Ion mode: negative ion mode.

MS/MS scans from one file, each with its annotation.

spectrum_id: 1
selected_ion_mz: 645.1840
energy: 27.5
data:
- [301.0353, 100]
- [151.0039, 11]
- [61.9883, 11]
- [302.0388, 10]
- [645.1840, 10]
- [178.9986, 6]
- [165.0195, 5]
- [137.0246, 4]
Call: Not annotated.

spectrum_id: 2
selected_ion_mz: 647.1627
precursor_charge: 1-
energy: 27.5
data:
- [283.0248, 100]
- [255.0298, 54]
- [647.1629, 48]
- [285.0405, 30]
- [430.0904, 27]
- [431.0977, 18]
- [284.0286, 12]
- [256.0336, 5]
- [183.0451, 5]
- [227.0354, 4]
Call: Ion C30H31O16-, likely [M-H]- of C30H32O16; structure open. Class: Flavonoids.
Assigned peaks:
  647.1629 = precursor
  431.0977 = C21H19O10-
  430.0904 = C21H18O10-•
  285.0405 = C15H9O6-
  227.0354 = C13H7O4-
  183.0451 = C12H7O2-

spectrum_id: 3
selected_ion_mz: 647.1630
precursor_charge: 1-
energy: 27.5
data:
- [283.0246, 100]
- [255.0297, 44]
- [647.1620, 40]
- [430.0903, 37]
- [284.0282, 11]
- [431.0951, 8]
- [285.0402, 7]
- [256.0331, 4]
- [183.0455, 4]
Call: Ion C30H31O16-, likely [M-H]- of C30H32O16; structure open.
Assigned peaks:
  647.1620 = precursor
  430.0903 = C21H18O10-•
  285.0402 = C15H9O6-
  183.0455 = C12H7O2-

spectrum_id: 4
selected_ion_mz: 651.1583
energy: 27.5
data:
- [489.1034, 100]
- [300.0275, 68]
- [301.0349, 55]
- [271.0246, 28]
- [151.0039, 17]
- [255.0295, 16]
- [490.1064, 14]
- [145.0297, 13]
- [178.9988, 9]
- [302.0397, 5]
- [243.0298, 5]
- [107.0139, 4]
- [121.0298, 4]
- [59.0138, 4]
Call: Unknown.

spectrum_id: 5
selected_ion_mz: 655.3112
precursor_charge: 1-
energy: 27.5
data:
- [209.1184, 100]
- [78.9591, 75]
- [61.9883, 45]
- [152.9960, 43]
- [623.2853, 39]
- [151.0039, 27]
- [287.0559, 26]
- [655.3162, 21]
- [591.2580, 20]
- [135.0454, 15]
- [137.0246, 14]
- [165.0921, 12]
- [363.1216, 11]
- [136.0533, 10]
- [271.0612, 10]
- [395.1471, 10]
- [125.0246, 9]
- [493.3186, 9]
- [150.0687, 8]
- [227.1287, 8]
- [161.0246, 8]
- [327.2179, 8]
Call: Composition C29H52O14P-; not identified further.
Assigned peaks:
  655.3162 = precursor
  623.2853 = C28H48O13P- loss of CH4O
  591.2580 = C27H44O12P- loss of C2H8O2
  493.3186 = C28H45O7-
  395.1471 = C16H28O9P-
  363.1216 = C15H24O8P-
  327.2179 = C18H31O5-
  287.0559 = C15H11O6-
  271.0612 = C15H11O5-
  227.1287 = C12H19O4-
  209.1184 = C12H17O3-
  165.0921 = C10H13O2-
  161.0246 = C9H5O3-
  152.9960 = C3H6O5P-
  137.0246 = C7H5O3-
  136.0533 = C8H8O2-•
  135.0454 = C8H7O2-
  125.0246 = C6H5O3-
  78.9591 = O3P-

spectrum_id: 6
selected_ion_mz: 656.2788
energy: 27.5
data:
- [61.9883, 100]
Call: Not annotated.

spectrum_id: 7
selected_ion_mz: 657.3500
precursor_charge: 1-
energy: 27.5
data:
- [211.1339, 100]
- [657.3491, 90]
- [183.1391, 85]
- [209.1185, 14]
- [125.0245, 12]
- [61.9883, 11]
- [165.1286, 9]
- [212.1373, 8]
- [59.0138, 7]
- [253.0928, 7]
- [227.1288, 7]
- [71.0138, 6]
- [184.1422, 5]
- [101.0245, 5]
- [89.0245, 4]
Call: Composition C33H53O13-; not identified further.
Assigned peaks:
  657.3491 = precursor
  253.0928 = C9H17O8-
  227.1288 = C12H19O4-
  211.1339 = C12H19O3-
  209.1185 = C12H17O3-
  183.1391 = C11H19O2-
  165.1286 = C11H17O-
  125.0245 = C6H5O3-
  101.0245 = C4H5O3-
  89.0245 = C3H5O3-
  71.0138 = C3H3O2-
  59.0138 = C2H3O2-

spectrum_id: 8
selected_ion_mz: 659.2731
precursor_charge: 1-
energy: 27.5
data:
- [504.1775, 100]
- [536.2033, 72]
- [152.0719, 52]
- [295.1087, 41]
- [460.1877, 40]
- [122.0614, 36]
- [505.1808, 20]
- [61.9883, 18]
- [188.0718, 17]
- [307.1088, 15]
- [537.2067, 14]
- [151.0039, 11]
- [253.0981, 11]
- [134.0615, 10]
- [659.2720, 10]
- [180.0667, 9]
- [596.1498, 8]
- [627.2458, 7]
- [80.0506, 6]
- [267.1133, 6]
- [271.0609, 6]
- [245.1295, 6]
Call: Composition C35H39N4O9-; not identified further.
Assigned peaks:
  659.2720 = precursor
  627.2458 = C34H35N4O8- loss of CH4O
  536.2033 = C28H30N3O8-
  504.1775 = C27H26N3O7-
  460.1877 = C26H26N3O5-
  307.1088 = C18H15N2O3-
  295.1087 = C17H15N2O3-
  271.0609 = C15H11O5-
  267.1133 = C16H15N2O2-
  253.0981 = C15H13N2O2-
  245.1295 = C14H17N2O2-
  188.0718 = C11H10NO2-
  180.0667 = C9H10NO3-
  152.0719 = C8H10NO2-
  134.0615 = C8H8NO-
  122.0614 = C7H8NO-
  80.0506 = C5H6N-
